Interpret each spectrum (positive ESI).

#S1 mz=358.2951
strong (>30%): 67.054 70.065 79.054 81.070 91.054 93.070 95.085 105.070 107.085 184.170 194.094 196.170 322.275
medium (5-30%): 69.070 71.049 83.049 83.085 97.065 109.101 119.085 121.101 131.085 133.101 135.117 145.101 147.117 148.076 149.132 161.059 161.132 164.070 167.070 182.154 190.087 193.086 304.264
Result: Tentative composition C20H40NO4+. Retention 322 s.
Assigned peaks: 67.054 C5H7+; 69.070 C5H9+; 70.065 C4H8N+; 71.049 C4H7O+; 79.054 C6H7+; 81.070 C6H9+; 83.049 C5H7O+; 83.085 C6H11+; 91.054 C7H7+; 93.070 C7H9+; 95.085 C7H11+; 97.065 C6H9O+; 105.070 C8H9+; 107.085 C8H11+; 109.101 C8H13+; 119.085 C9H11+; 121.101 C9H13+; 131.085 C10H11+; 133.101 C10H13+; 135.117 C10H15+; 145.101 C11H13+; 147.117 C11H15+; 148.076 C9H10NO+; 149.132 C11H17+; 161.132 C12H17+; 167.070 C9H11O3+; 182.154 C11H20NO+; 184.170 C11H22NO+; 196.170 C12H22NO+; 304.264 C20H34NO+ loss of 3 H2O

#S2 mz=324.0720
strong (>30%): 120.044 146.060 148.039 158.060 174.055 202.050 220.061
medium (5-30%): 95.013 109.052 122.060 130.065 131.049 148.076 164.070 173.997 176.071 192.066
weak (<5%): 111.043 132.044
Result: Tentative composition C14H14NO8+. This ion alone may not settle the call. Retention 331 s.
Assigned peaks: 95.013 C5H3O2+; 111.043 C6H7O2+; 120.044 C7H6NO+; 122.060 C7H8NO+; 130.065 C9H8N+; 131.049 C9H7O+; 132.044 C8H6NO+; 146.060 C9H8NO+; 148.039 C8H6NO2+; 148.076 C9H10NO+; 158.060 C10H8NO+; 164.070 C9H10NO2+; 174.055 C10H8NO2+; 176.071 C10H10NO2+; 192.066 C10H10NO3+; 202.050 C11H8NO3+; 220.061 C11H10NO4+

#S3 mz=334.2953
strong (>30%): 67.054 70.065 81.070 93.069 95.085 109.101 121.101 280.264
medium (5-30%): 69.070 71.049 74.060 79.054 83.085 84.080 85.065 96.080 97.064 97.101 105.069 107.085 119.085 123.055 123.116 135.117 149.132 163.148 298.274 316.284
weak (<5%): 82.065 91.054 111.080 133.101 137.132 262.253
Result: Composition C18H40NO4+; not identified further. Retention 320 s.
Assigned peaks: 67.054 C5H7+; 69.070 C5H9+; 70.065 C4H8N+; 71.049 C4H7O+; 74.060 C3H8NO+; 79.054 C6H7+; 81.070 C6H9+; 82.065 C5H8N+; 83.085 C6H11+; 84.080 C5H10N+; 85.065 C5H9O+; 91.054 C7H7+; 93.069 C7H9+; 95.085 C7H11+; 96.080 C6H10N+; 97.064 C6H9O+; 97.101 C7H13+; 105.069 C8H9+; 107.085 C8H11+; 109.101 C8H13+; 111.080 C7H11O+; 119.085 C9H11+; 121.101 C9H13+; 123.116 C9H15+; 133.101 C10H13+; 135.117 C10H15+; 137.132 C10H17+; 149.132 C11H17+; 163.148 C12H19+; 262.253 C18H32N+ loss of H8O4; 280.264 C18H34NO+ loss of 3 H2O; 298.274 C18H36NO2+ loss of 2 H2O; 316.284 C18H38NO3+ loss of H2O

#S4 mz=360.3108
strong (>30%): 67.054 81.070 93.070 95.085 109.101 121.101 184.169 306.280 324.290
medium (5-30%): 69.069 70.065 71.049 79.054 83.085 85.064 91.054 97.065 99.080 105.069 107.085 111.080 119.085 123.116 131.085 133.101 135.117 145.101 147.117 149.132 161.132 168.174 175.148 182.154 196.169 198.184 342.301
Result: Composition C20H42NO4+; not identified further. Retention 337 s.
Assigned peaks: 67.054 C5H7+; 69.069 C5H9+; 70.065 C4H8N+; 71.049 C4H7O+; 79.054 C6H7+; 81.070 C6H9+; 83.085 C6H11+; 85.064 C5H9O+; 91.054 C7H7+; 93.070 C7H9+; 95.085 C7H11+; 97.065 C6H9O+; 99.080 C6H11O+; 105.069 C8H9+; 107.085 C8H11+; 109.101 C8H13+; 111.080 C7H11O+; 119.085 C9H11+; 121.101 C9H13+; 123.116 C9H15+; 131.085 C10H11+; 133.101 C10H13+; 135.117 C10H15+; 145.101 C11H13+; 147.117 C11H15+; 149.132 C11H17+; 161.132 C12H17+; 168.174 C11H22N+; 175.148 C13H19+; 182.154 C11H20NO+; 184.169 C11H22NO+; 196.169 C12H22NO+; 198.184 C12H24NO+; 306.280 C20H36NO+ loss of 3 H2O; 324.290 C20H38NO2+ loss of 2 H2O; 342.301 C20H40NO3+ loss of H2O

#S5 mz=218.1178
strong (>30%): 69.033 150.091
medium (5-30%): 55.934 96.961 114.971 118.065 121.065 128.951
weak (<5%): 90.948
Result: Composition C13H16NO2+; not identified further. Retention 321 s.
Ranked candidates for C13H17NO3 [M+H-H2O]+: COc1ccc(C(O)CNC(=O)C2CC2)cc1, p=7%; COc1ccccc1C(O)CNC(=O)C1CC1, p=3%; not listed, p=90%
Assigned peaks: 69.033 C4H5O+; 118.065 C8H8N+; 121.065 C8H9O+ loss of C5H7NO; 150.091 C9H12NO+ loss of C4H4O

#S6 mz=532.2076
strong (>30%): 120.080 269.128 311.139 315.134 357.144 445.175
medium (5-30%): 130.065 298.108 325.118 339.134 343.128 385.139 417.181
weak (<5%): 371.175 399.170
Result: Likely formula C29H29N3O7 ([M+H]+, ion C29H30N3O7+). Retention 339 s.
Ranked candidates for C29H29N3O7 [M+H]+: CC(=O)NC1Cc2cccc(c2)Oc2cc(ccc2O)CC(C(=O)O)NC(=O)C(Cc2ccccc2)NC1=O (in silico), p=9%; CC(=O)NC1Cc2ccc(cc2)Oc2cc(ccc2O)CC(C(=O)O)NC(=O)C(Cc2ccccc2)NC1=O (in silico), p=3%; not listed, p=88%
Assigned peaks: 120.080 C8H10N+; 130.065 C9H8N+; 269.128 C16H17N2O2+; 298.108 C17H16NO4+; 311.139 C18H19N2O3+; 315.134 C17H19N2O4+; 325.118 C18H17N2O4+; 339.134 C19H19N2O4+; 343.128 C18H19N2O5+; 357.144 C19H21N2O5+; 371.175 C24H23N2O2+; 385.139 C20H21N2O6+; 399.170 C25H23N2O3+; 417.181 C25H25N2O4+; 445.175 C26H25N2O5+ loss of C3H5NO2

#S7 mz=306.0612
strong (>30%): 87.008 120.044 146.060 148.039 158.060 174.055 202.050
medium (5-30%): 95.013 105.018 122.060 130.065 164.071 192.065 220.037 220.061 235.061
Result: Tentative composition C14H12NO7+. Retention 331 s.
Ranked candidates for C14H11NO7 [M+H]+: Cc1c(C(=O)C(=O)O)c2ccccn2c1C(=O)OCC(=O)O (in silico), p=6%; COc1ccc2oc(=O)c(NC=C(C(=O)O)C(=O)O)cc2c1, p=4%; COc1ccc2cc(NC=C(C(=O)O)C(=O)O)c(=O)oc2c1, p=3%; not listed, p=87%
Assigned peaks: 87.008 C3H3O3+; 95.013 C5H3O2+; 105.018 C3H5O4+; 120.044 C7H6NO+; 122.060 C7H8NO+; 130.065 C9H8N+; 146.060 C9H8NO+; 148.039 C8H6NO2+; 158.060 C10H8NO+; 174.055 C10H8NO2+; 192.065 C10H10NO3+; 202.050 C11H8NO3+; 220.037 C11H8O5+•; 220.061 C11H10NO4+ loss of C3H2O3; 235.061 C12H11O5+ loss of C2HNO2

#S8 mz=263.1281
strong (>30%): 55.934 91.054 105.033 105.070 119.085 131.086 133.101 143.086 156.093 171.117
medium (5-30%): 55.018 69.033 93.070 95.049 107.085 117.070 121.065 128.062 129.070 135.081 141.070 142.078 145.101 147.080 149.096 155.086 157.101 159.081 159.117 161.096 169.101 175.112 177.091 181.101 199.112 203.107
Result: Composition C15H19O4+; not identified further. Retention 327 s.
Assigned peaks: 55.018 C3H3O+; 69.033 C4H5O+; 91.054 C7H7+; 93.070 C7H9+; 95.049 C6H7O+; 105.033 C7H5O+; 105.070 C8H9+; 107.085 C8H11+; 117.070 C9H9+; 119.085 C9H11+; 121.065 C8H9O+; 129.070 C10H9+; 131.086 C10H11+; 133.101 C10H13+; 135.081 C9H11O+; 141.070 C11H9+; 142.078 C11H10+•; 143.086 C11H11+; 145.101 C11H13+; 147.080 C10H11O+; 149.096 C10H13O+; 155.086 C12H11+; 156.093 C12H12+•; 157.101 C12H13+; 159.081 C11H11O+; 159.117 C12H15+; 161.096 C11H13O+; 169.101 C13H13+ loss of C2H6O4; 171.117 C13H15+ loss of C2H4O4; 175.112 C12H15O+ loss of C3H4O3; 177.091 C11H13O2+ loss of C4H6O2; 181.101 C14H13+ loss of CH6O4; 199.112 C14H15O+ loss of CH2O2 + H2O; 203.107 C13H15O2+ loss of C2H4O2

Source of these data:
Source: Piper
Acquired on: Orbitrap ID-X
Study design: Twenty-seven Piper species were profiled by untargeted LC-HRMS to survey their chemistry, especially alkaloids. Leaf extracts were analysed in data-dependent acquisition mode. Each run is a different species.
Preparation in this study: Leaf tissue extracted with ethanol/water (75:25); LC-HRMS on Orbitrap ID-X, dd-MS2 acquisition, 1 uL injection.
Material: leaf
Method: LC-HRMS Orbitrap ID-X, dd-MS2, 1 uL injection
Extract: ethanol/water 75:25
Title: Piper Plants LC-HRMS Screening
